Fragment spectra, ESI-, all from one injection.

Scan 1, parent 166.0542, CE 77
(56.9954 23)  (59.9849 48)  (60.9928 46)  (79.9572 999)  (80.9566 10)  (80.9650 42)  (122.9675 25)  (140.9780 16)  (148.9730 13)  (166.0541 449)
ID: Best formula C5H13NO3S as [M-H]-; not identified further. Eluted at 163 s.
Assigned peaks: 166.0541: precursor; 80.9650: HO3S- (loss of C5H11N); 60.9928: CHO3-

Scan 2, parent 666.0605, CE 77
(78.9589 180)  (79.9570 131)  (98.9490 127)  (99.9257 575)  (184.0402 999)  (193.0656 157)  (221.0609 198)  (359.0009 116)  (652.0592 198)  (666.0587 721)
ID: Unknown. Eluted at 183 s.

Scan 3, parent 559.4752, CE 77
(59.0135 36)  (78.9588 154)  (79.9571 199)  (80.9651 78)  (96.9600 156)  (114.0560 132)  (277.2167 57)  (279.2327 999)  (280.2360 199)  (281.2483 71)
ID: The ion is C36H63O4-. Class: Fatty Acyls. Confidence 0.99. Eluted at 248 s.
Assigned peaks: 281.2483: C18H33O2-; 279.2327: C18H31O2-; 277.2167: C18H29O2-

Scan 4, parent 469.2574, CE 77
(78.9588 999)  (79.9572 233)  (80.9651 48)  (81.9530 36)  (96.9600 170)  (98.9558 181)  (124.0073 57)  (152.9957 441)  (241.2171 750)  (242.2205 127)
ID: lysophosphatidylglycerol; LPG 15:0; C21H43O9P; [M-H]-. Eluted at 204 s.
Assigned peaks: 241.2171: C15H29O2-; 152.9957: C3H6O5P-; 78.9588: O3P-

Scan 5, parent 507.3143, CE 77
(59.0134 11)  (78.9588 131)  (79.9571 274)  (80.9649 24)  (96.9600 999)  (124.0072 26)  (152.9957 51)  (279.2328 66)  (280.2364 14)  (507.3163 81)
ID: C29H47O5S-; most likely C29H48O5S as [M-H]-. No structure assigned. Confidence 0.98. Eluted at 200 s.
Assigned peaks: 507.3163: precursor; 279.2328: C18H31O2-; 96.9600: HO4S-

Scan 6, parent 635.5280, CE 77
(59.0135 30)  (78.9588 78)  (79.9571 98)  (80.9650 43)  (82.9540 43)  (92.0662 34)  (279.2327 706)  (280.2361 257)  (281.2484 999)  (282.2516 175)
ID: Unassigned. Eluted at 196 s.

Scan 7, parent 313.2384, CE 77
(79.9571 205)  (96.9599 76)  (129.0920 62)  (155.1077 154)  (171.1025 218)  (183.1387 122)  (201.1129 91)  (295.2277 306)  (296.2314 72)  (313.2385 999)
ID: The ion is C18H33O4-. Confidence 1.00. Eluted at 225 s.
Assigned peaks: 313.2385: precursor; 295.2277: C18H31O3- (loss of H2O); 201.1129: C10H17O4-; 183.1387: C11H19O2-; 171.1025: C9H15O3-; 155.1077: C9H15O2-; 129.0920: C7H13O2-

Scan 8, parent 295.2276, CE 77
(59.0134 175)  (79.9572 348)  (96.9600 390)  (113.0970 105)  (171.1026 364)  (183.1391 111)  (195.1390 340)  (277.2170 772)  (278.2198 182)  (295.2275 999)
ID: C18H31O3-; most likely C18H32O3 as [M-H]-. No structure assigned. Confidence 0.99. Eluted at 207 s.
Assigned peaks: 295.2275: precursor; 277.2170: C18H29O2- (loss of H2O); 195.1390: C12H19O2-; 183.1391: C11H19O2-; 171.1026: C9H15O3-; 113.0970: C7H13O-; 59.0134: C2H3O2-

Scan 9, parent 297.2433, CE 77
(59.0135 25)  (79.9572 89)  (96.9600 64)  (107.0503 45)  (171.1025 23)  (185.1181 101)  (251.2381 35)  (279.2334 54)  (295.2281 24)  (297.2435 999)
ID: The ion is C18H33O3-. Class: Fatty Acyls. Confidence 1.00. Eluted at 228 s.
Assigned peaks: 297.2435: precursor; 279.2334: C18H31O2- (loss of H2O); 251.2381: C17H31O- (loss of CH2O2); 185.1181: C10H17O3-; 171.1025: C9H15O3-; 107.0503: C7H7O-; 59.0135: C2H3O2-

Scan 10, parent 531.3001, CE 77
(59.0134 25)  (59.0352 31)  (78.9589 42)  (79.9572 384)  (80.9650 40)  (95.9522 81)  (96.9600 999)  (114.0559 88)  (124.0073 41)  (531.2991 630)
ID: C27H47O8S-; most likely C27H48O8S as [M-H]-. No structure assigned. Class: Steroids and steroid derivatives. Confidence 0.94. Eluted at 260 s.
Possible structures for C27H48O8S [M-H]- (probability): CC(C)C(O)CCC(C)C1CC(OS(=O)(=O)O)C2C3CC(O)C4(O)CC(O)CCC4(C)C3CCC12C (0.07); 5b-Cyprinol sulfate, CC(CCCC(CO)COS(=O)(=O)O)C1CCC2C3C(O)CC4CC(O)CCC4(C)C3CC(O)C12C (0.07); CC(C)CCCC(C)C1C(OS(=O)(=O)O)C(O)C2C3CC(O)C4(O)CC(O)CCC4(C)C3CCC21C (0.05); CC(CCCC(CO)COS(=O)(=O)O)C1CCC2C3C(O)CC4CC(O)CCC4(C)C3C(O)CC12C (0.03); not listed (0.78)
Assigned peaks: 531.2991: precursor; 96.9600: HO4S-; 80.9650: HO3S-

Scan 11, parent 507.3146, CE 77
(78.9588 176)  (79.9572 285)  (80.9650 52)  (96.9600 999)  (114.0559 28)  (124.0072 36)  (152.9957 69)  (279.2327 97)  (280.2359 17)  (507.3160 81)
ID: C29H47O5S-; most likely C29H48O5S as [M-H]-. No structure assigned. Confidence 0.98. Eluted at 234 s.
Assigned peaks: 507.3160: precursor; 279.2327: C18H31O2-; 96.9600: HO4S-

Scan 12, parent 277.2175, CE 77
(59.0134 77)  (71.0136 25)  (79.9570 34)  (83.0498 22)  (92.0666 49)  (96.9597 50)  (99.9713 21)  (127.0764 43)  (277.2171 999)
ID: C18H29O2-; most likely C18H30O2 as [M-H]-. No structure assigned. Class: Fatty Acyls. Confidence 0.97. Eluted at 215 s.
Assigned peaks: 277.2171: precursor; 127.0764: C7H11O2-; 83.0498: C5H7O-; 71.0136: C3H3O2-; 59.0134: C2H3O2-

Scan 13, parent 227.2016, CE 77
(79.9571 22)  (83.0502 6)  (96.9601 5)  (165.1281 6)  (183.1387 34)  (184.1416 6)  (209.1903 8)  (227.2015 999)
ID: The ion is C14H27O2-. May be an in-source fragment. Confidence 1.00. Eluted at 203 s.
Assigned peaks: 227.2015: precursor; 209.1903: C14H25O- (loss of H2O); 183.1387: C11H19O2- (loss of C3H8); 165.1281: C11H17O- (loss of C3H10O); 83.0502: C5H7O-

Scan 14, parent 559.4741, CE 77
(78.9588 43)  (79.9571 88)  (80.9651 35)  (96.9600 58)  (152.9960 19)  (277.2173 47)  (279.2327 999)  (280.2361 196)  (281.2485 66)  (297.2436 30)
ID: The ion is C36H63O4-. Confidence 0.99. Eluted at 196 s.
Assigned peaks: 281.2485: C18H33O2-; 279.2327: C18H31O2-; 277.2173: C18H29O2-

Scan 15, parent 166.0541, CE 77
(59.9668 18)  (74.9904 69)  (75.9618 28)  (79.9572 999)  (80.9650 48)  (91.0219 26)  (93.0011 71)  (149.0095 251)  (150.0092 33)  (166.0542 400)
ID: Formula only (level 4): C5H13NO3S, [M-H]-. Eluted at 206 s.
Assigned peaks: 166.0542: precursor; 93.0011: C2H5O2S- (loss of C3H7NO); 80.9650: HO3S- (loss of C5H11N); 74.9904: C2H3OS- (loss of C3H9NO2)

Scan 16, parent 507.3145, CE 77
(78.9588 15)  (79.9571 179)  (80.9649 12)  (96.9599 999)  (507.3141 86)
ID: C29H47O5S-; most likely C29H48O5S as [M-H]-. No structure assigned. Confidence 0.98. Eluted at 182 s.
Assigned peaks: 507.3141: precursor; 96.9599: HO4S-

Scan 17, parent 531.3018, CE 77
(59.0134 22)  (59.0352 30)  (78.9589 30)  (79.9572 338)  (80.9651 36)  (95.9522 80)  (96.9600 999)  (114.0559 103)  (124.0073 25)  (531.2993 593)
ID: C27H47O8S-; most likely C27H48O8S as [M-H]-. No structure assigned. Class: Steroids and steroid derivatives. Confidence 0.94. Eluted at 243 s.
Possible structures for C27H48O8S [M-H]- (probability): CC(C)C(O)CCC(C)C1CC(OS(=O)(=O)O)C2C3CC(O)C4(O)CC(O)CCC4(C)C3CCC12C (0.07); 5b-Cyprinol sulfate, CC(CCCC(CO)COS(=O)(=O)O)C1CCC2C3C(O)CC4CC(O)CCC4(C)C3CC(O)C12C (0.07); CC(C)CCCC(C)C1C(OS(=O)(=O)O)C(O)C2C3CC(O)C4(O)CC(O)CCC4(C)C3CCC21C (0.05); CC(CCCC(CO)COS(=O)(=O)O)C1CCC2C3C(O)CC4CC(O)CCC4(C)C3C(O)CC12C (0.03); not listed (0.78)
Assigned peaks: 531.2993: precursor; 96.9600: HO4S-

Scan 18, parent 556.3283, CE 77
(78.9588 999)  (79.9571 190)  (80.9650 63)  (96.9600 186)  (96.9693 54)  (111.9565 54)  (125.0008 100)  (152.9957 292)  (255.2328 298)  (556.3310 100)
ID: Unknown. Eluted at 252 s.

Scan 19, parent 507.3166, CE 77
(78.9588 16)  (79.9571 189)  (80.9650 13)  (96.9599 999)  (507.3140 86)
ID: C29H47O5S-; most likely C29H48O5S as [M-H]-. No structure assigned. Confidence 0.98. Eluted at 183 s.
Assigned peaks: 507.3140: precursor; 96.9599: HO4S-

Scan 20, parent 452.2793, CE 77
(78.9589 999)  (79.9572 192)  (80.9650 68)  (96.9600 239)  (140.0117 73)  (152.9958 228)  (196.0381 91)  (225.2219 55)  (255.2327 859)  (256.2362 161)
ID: lysophosphatidylethanolamine; LPE 16:0; C21H44NO7P; [M-H]-. Eluted at 230 s.
Assigned peaks: 255.2327: C16H31O2-; 225.2219: C15H29O-; 196.0381: C5H11NO5P-; 152.9958: C3H6O5P-; 140.0117: C2H7NO4P-; 78.9589: O3P-

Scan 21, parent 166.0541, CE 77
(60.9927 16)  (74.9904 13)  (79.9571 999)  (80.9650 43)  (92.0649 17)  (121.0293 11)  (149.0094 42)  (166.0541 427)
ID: Ion C5H12NO3S-; neutral C5H13NO3S, RDBE 0; structure open. Eluted at 185 s.
Assigned peaks: 166.0541: precursor; 80.9650: HO3S- (loss of C5H11N)

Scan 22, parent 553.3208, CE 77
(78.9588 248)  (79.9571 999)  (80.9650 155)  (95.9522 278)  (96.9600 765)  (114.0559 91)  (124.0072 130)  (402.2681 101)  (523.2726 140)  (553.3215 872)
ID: The ion is C30H49O7S-. Another ion of the same compound would help confirm this. Confidence 0.96. Eluted at 261 s.
Assigned peaks: 553.3215: precursor; 523.2726: C28H43O7S- (loss of C2H6); 96.9600: HO4S-; 80.9650: HO3S-

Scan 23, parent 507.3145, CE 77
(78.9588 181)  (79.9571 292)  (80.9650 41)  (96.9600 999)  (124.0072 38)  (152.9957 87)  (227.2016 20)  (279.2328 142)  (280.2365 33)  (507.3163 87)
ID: C29H47O5S-; most likely C29H48O5S as [M-H]-. No structure assigned. Confidence 0.98. Eluted at 217 s.
Assigned peaks: 507.3163: precursor; 279.2328: C18H31O2-; 96.9600: HO4S-

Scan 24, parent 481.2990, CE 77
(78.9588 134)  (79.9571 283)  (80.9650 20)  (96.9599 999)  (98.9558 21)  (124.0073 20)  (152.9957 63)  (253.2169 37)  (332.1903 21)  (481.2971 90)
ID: C27H45O5S-; most likely C27H46O5S as [M-H]-. No structure assigned. Class: Steroids and steroid derivatives. Confidence 0.97. Eluted at 212 s.
Possible structures for C27H46O5S [M-H]- (probability): larsucosterol, CC(CCCC(C)(C)O)C1CCC2C3CC=C4CC(OS(=O)(=O)O)CCC4(C)C3CCC12C (0.45); CC(C)CCCC(C)C1CCC2C3CC4OC45CC(OS(=O)(=O)O)CCC5(C)C3CCC12C (0.07); hydroxycholesterol 3-sulfate, CC(C)C(O)CCC(C)C1CCC2C3CC=C4CC(OS(=O)(=O)O)CCC4(C)C3CCC12C (0.05); hydroxycholesterol 24-sulfate, CC(C)C(CCC(C)C1CCC2C3CC=C4CC(O)CCC4(C)C3CCC12C)OS(=O)(=O)O (0.04); CC(C)CCCC(C)C1CCC2C3C(O)C=C4CC(OS(=O)(=O)O)CCC4(C)C3CCC12C (0.04); not listed (0.35)
Assigned peaks: 481.2971: precursor; 96.9599: HO4S-

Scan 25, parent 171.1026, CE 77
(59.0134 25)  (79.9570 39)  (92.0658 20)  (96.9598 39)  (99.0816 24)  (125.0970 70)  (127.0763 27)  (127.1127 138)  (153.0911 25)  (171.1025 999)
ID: The ion is C9H15O3-. Confidence 1.00. Eluted at 253 s.
Assigned peaks: 171.1025: precursor; 153.0911: C9H13O2- (loss of H2O); 127.1127: C8H15O- (loss of CO2); 127.0763: C7H11O2- (loss of C2H4O); 125.0970: C8H13O- (loss of CH2O2); 99.0816: C6H11O- (loss of C3H4O2); 59.0134: C2H3O2-

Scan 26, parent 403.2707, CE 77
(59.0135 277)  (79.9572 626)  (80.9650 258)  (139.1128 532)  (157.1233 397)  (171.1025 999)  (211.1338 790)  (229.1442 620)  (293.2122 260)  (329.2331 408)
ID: The ion is C21H39O7-. Confidence 0.98. Eluted at 251 s.
Assigned peaks: 329.2331: C18H33O5- (loss of C3H6O2); 293.2122: C18H29O3-; 229.1442: C12H21O4-; 211.1338: C12H19O3-; 171.1025: C9H15O3-; 157.1233: C9H17O2-; 139.1128: C9H15O-; 59.0135: C2H3O2-

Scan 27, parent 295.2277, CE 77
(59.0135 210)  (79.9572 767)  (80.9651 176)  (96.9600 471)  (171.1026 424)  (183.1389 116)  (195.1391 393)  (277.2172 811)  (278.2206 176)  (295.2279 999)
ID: C18H31O3-; most likely C18H32O3 as [M-H]-. No structure assigned. Confidence 0.99. Eluted at 237 s.
Assigned peaks: 295.2279: precursor; 277.2172: C18H29O2- (loss of H2O); 195.1391: C12H19O2-; 183.1389: C11H19O2-; 171.1026: C9H15O3-; 59.0135: C2H3O2-

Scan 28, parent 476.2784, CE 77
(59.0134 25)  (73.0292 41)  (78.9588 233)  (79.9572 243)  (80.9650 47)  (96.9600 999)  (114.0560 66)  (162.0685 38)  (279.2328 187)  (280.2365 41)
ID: [M-H]- of LPE 18:2, C23H44NO7P (rule-based lipid annotation). Eluted at 256 s.
Assigned peaks: 279.2328: C18H31O2-; 114.0560: C5H8NO2-; 78.9588: O3P-; 73.0292: C3H5O2-

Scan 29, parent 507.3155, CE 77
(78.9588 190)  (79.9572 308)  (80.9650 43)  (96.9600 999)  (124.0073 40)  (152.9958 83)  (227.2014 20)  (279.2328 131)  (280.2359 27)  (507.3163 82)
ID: C29H47O5S-; most likely C29H48O5S as [M-H]-. No structure assigned. Confidence 0.98. Eluted at 218 s.
Assigned peaks: 507.3163: precursor; 279.2328: C18H31O2-; 96.9600: HO4S-

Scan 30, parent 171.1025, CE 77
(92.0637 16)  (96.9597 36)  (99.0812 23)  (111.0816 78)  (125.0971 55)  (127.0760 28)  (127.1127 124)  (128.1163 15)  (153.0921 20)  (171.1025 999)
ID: The ion is C9H15O3-. Confidence 1.00. Eluted at 211 s.
Assigned peaks: 171.1025: precursor; 153.0921: C9H13O2- (loss of H2O); 127.1127: C8H15O- (loss of CO2); 127.0760: C7H11O2- (loss of C2H4O); 125.0971: C8H13O- (loss of CH2O2); 111.0816: C7H11O- (loss of C2H4O2); 99.0812: C6H11O- (loss of C3H4O2); 92.0637: C7H8-•

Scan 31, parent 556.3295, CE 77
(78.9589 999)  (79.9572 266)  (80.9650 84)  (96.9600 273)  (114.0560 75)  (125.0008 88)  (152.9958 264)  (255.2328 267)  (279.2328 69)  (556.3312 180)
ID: Unknown. Eluted at 235 s.

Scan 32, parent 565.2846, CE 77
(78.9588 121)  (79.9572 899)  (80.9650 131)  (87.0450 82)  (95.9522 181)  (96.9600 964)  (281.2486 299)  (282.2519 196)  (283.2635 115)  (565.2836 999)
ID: Unknown. Eluted at 218 s.

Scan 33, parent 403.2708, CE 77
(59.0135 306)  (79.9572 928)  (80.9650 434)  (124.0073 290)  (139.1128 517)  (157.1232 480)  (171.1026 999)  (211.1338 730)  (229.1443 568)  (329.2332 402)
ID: The ion is C21H39O7-. Confidence 0.98. Eluted at 268 s.
Assigned peaks: 329.2332: C18H33O5- (loss of C3H6O2); 229.1443: C12H21O4-; 211.1338: C12H19O3-; 171.1026: C9H15O3-; 157.1232: C9H17O2-; 139.1128: C9H15O-; 59.0135: C2H3O2-

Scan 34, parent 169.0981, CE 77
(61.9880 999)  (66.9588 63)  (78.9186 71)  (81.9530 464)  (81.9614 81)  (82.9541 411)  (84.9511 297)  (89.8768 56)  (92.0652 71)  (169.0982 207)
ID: No annotation. Eluted at 166 s.

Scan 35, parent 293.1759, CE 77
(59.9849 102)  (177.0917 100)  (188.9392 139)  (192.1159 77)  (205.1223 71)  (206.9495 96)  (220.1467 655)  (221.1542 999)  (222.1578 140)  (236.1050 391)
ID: C17H25O4-; most likely C17H26O4 as [M-H]-. No structure assigned. Confidence 0.94. Eluted at 160 s.
Possible structures for C17H26O4 [M-H]- (probability): CC(C)(C)C1=CC(O)(CCC(=O)O)C=C(C(C)(C)C)C1=O (0.33); 2-(3,5-ditert-butyl-4-hydroxyphenoxy)propanoic acid, CC(Oc1cc(C(C)(C)C)c(O)c(C(C)(C)C)c1)C(=O)O (0.10); not listed (0.57)
Assigned peaks: 236.1050: C13H16O4-•; 221.1542: C14H21O2- (loss of C3H4O2); 220.1467: C14H20O2-•; 205.1223: C13H17O2- (loss of C4H8O2); 177.0917: C11H13O2-

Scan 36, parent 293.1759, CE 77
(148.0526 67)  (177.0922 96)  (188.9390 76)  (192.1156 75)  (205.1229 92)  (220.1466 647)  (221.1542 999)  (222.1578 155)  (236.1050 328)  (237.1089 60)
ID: C17H25O4-; most likely C17H26O4 as [M-H]-. No structure assigned. Confidence 0.94. Eluted at 174 s.
Possible structures for C17H26O4 [M-H]- (probability): CC(C)(C)C1=CC(O)(CCC(=O)O)C=C(C(C)(C)C)C1=O (0.33); 2-(3,5-ditert-butyl-4-hydroxyphenoxy)propanoic acid, CC(Oc1cc(C(C)(C)C)c(O)c(C(C)(C)C)c1)C(=O)O (0.10); not listed (0.57)
Assigned peaks: 236.1050: C13H16O4-•; 221.1542: C14H21O2- (loss of C3H4O2); 220.1466: C14H20O2-•; 205.1229: C13H17O2- (loss of C4H8O2); 177.0922: C11H13O2-

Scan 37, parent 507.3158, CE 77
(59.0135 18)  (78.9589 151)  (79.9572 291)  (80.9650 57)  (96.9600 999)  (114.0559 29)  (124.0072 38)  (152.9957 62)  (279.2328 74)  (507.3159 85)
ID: C29H47O5S-; most likely C29H48O5S as [M-H]-. No structure assigned. Confidence 0.98. Eluted at 256 s.
Assigned peaks: 507.3159: precursor; 279.2328: C18H31O2-; 96.9600: HO4S-; 80.9650: HO3S-

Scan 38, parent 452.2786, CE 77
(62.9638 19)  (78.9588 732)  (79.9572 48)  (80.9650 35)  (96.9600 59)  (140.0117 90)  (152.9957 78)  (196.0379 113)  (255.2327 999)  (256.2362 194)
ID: Level 3: LPE 16:0 | C21H44NO7P | [M-H]-. The spectrum gives chain length, not branching or attachment site. Eluted at 264 s.
Assigned peaks: 255.2327: C16H31O2-; 196.0379: C5H11NO5P-; 152.9957: C3H6O5P-; 140.0117: C2H7NO4P-; 78.9588: O3P-

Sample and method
Organism listed for the study: Mus musculus
MS platform: Thermo Q Exactive Orbitrap
Preparation in this study: Stool homogenized in 50% acetonitrile, extracted with cold methanol containing labelled internal standards; 10 uL injected on HILIC (ZIC-pHILIC) LC-MS, Q Exactive Orbitrap, full scan with polarity switching, 85-1275 m/z; IDEOM processing.
Run details: material: Feces; chromatography: HILIC; Merck SeQuant ZIC-pHILIC (150 x 2.1mm,5um)
Dataset: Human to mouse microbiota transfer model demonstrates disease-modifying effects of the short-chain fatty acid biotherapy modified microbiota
